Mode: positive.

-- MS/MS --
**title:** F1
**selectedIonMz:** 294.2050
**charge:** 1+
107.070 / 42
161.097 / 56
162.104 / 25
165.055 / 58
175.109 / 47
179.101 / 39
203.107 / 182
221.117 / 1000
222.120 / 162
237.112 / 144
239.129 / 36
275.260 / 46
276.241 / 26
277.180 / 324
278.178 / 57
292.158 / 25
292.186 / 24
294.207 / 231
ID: Composition C17H28NO3+; not identified further. Confidence 0.99. Elutes at 79 s.
Fragment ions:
  107.070 = C4H11O3+
  161.097 = C11H13O+
  165.055 = C9H9O3+
  221.117 = C13H17O3+
  277.180 = C17H25O3+
  278.178 = C16H24NO3+
  294.207 = precursor

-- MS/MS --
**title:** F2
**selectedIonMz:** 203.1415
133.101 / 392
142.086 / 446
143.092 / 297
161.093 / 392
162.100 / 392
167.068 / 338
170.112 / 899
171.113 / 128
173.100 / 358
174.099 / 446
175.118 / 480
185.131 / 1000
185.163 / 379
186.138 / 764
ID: Not annotated. Elutes at 100 s.

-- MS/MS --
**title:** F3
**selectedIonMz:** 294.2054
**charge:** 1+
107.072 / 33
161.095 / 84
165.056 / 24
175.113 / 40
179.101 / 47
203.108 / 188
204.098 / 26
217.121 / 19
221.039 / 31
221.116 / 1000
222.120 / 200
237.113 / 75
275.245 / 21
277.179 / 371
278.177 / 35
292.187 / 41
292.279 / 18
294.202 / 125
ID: Composition C17H28NO3+; not identified further. Confidence 0.99. Elutes at 118 s.
Fragment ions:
  161.095 = C11H13O+
  221.116 = C13H17O3+
  277.179 = C17H25O3+

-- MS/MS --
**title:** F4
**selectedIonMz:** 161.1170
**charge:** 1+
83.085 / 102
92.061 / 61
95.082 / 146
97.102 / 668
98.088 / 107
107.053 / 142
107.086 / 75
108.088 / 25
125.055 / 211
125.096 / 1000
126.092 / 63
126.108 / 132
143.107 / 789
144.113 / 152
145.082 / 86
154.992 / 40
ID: C8H17O3+; most likely C8H16O3 as [M+H]+. No structure assigned. Confidence 0.96. Elutes at 164 s.
Possible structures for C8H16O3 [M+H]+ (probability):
  3-Hydroxyoctanoic acid, CCCCCC(O)CC(=O)O (0.27)
  7-Hydroxyoctanoic acid, CC(O)CCCCCC(=O)O (0.20)
  8-Hydroxyoctanoic acid, O=C(O)CCCCCCCO (0.18)
  4-hydroxy-octanoic acid, CCCCC(O)CCC(=O)O (0.05)
  none of these (0.30)
Fragment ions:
  83.085 = C6H11+
  97.102 = C7H13+
  107.086 = C8H11+
  125.096 = C8H13O+
  143.107 = C8H15O2+

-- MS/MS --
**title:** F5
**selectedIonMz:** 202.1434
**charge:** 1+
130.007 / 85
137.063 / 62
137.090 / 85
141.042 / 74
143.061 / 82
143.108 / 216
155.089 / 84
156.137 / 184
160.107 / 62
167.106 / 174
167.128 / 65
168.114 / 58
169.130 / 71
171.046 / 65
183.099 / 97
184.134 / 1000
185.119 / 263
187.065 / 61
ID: Composition C10H20NO3+; not identified further. Confidence 0.95. Elutes at 164 s.
Fragment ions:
  143.108 = C8H15O2+
  156.137 = C9H18NO+
  167.106 = C10H15O2+
  184.134 = C10H18NO2+
  185.119 = C10H17O3+

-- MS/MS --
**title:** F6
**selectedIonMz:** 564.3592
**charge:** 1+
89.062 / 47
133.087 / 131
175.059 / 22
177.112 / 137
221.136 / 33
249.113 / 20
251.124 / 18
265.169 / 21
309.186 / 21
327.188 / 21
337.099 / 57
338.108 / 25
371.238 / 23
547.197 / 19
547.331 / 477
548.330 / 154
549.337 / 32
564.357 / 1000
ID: Composition C24H54NO13+; not identified further. Likely class: Organooxygen compounds. Confidence 1.00. Elutes at 172 s.
Fragment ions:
  133.087 = C6H13O3+
  175.059 = C7H11O5+
  177.112 = C8H17O4+
  221.136 = C10H21O5+
  249.113 = C14H17O4+
  309.186 = C21H25O2+
  337.099 = C9H21O13+
  547.331 = C24H51O13+
  548.330 = C23H50NO13+
  564.357 = precursor

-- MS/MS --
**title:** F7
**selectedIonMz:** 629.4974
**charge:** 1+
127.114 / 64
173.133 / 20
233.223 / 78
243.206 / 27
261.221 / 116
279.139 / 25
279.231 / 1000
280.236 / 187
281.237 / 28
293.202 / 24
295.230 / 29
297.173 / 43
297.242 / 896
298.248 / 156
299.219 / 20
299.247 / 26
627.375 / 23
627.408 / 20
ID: Composition C36H69O8+; not identified further. Confidence 0.99. Elutes at 296 s.
Fragment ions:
  261.221 = C18H29O+
  279.231 = C18H31O2+
  297.173 = C16H25O5+
  297.242 = C18H33O3+

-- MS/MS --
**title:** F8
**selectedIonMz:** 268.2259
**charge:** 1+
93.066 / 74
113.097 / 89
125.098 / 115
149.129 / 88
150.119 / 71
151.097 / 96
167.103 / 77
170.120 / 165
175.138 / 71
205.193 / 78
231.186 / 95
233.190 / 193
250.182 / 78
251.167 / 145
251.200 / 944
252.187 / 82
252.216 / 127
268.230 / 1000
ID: Composition C16H30NO2+; not identified further. Confidence 0.93. Elutes at 312 s.
Fragment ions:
  113.097 = C7H13O+
  205.193 = C15H25+
  233.190 = C16H25O+
  251.200 = C16H27O2+
  268.230 = precursor

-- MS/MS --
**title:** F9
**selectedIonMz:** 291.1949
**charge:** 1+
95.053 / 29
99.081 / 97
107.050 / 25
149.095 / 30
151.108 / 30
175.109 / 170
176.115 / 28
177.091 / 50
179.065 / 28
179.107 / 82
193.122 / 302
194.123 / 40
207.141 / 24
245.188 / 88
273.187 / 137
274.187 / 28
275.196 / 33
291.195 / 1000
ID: Composition C18H27O3+; not identified further. Confidence 0.91. Elutes at 320 s.
Fragment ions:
  99.081 = C6H11O+
  107.050 = C7H7O+
  149.095 = C10H13O+
  177.091 = C11H13O2+
  179.107 = C11H15O2+
  193.122 = C12H17O2+
  245.188 = C17H25O+
  273.187 = C18H25O2+
  291.195 = precursor

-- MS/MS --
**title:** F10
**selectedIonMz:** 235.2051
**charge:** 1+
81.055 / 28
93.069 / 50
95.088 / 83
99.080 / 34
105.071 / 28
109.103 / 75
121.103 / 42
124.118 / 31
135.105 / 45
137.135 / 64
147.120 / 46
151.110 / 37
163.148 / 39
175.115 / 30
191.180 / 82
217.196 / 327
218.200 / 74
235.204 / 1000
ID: Composition C16H27O+; not identified further. Confidence 0.94. Elutes at 334 s.
Fragment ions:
  93.069 = C7H9+
  99.080 = C6H11O+
  105.071 = C8H9+
  109.103 = C8H13+
  163.148 = C12H19+
  191.180 = C14H23+
  217.196 = C16H25+
  235.204 = precursor

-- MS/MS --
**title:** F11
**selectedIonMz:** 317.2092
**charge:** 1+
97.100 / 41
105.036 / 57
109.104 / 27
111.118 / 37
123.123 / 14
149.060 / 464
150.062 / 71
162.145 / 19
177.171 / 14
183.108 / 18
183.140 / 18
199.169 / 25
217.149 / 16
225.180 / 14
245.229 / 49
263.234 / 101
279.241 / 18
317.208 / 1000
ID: Composition C18H30NaO3+; not identified further. Another ion of the same compound would help confirm this. Confidence 0.93. Elutes at 364 s.
Fragment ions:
  97.100 = C7H13+
  111.118 = C8H15+
  149.060 = C9H9O2+
  199.169 = C12H23O2+
  317.208 = precursor

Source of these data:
Organism: Homo sapiens
Mass spectrometer: maXis
Preparation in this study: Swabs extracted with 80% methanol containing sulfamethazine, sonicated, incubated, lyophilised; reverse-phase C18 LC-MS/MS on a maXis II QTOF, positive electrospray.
Extract: 80% methanol
Material: skin swab
Method: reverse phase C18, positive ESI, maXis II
Clinical group: deceased
Treatment: decomposition of donor body outdoors
Project: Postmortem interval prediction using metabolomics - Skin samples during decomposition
